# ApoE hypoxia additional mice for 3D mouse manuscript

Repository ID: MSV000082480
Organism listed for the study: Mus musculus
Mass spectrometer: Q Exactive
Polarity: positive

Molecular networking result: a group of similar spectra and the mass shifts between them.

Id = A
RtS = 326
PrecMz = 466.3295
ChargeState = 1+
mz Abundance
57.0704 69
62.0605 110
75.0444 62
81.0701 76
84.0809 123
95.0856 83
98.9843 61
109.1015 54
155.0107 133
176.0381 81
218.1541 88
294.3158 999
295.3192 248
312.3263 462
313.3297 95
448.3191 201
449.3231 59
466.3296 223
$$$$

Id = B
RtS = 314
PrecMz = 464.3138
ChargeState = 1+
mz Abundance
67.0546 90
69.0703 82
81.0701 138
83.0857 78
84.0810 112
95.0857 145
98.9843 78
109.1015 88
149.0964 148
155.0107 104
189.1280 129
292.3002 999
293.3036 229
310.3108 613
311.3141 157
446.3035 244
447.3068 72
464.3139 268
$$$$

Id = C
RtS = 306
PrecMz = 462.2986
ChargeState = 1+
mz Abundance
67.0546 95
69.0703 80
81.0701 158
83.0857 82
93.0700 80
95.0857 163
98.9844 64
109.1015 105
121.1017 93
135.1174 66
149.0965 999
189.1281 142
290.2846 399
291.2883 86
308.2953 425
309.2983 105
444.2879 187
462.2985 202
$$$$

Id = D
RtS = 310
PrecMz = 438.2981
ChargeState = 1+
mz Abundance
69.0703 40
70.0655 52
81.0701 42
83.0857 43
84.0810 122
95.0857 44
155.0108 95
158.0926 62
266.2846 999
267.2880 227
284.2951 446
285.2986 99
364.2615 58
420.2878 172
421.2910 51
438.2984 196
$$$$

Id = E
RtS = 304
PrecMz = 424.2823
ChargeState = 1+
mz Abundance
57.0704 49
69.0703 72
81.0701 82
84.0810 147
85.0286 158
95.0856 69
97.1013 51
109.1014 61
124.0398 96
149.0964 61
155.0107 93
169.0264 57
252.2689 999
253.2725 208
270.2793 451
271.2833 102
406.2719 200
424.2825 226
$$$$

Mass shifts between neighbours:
D to A: +28.0314, +C2H4
D to B: +26.0157, +C2H2
E to D: +14.0158, +CH2
C to A: +4.0309, +H4

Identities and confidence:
D: Assigned ions: 420.2878 C21H43NO5P+, 364.2615 C18H39NO4P+, 284.2951 C18H38NO+, 266.2846 C18H36N+, 155.0108 C3H8O5P+, 84.0810 C5H10N+. C21H44NO6P, [M+H]+: LPE O-16:1 or an isomer (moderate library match).
A: C23H49NO6P+; most likely C23H48NO6P as [M+H]+. No structure assigned.
B: C23H47NO6P+; most likely C23H46NO6P as [M+H]+. No structure assigned.
E: Fragments: 406.2719 C20H41NO5P+, 270.2793 C17H36NO+, 252.2689 C17H34N+, 124.0398 C6H6NO2+, 85.0286 C4H5O2+, 84.0810 C5H10N+. C20H43NO6P+; most likely C20H42NO6P as [M+H]+. No structure assigned.
C: Best ion formula, uncertain: C23H45NO6P+. Another ion of the same compound would help confirm this.
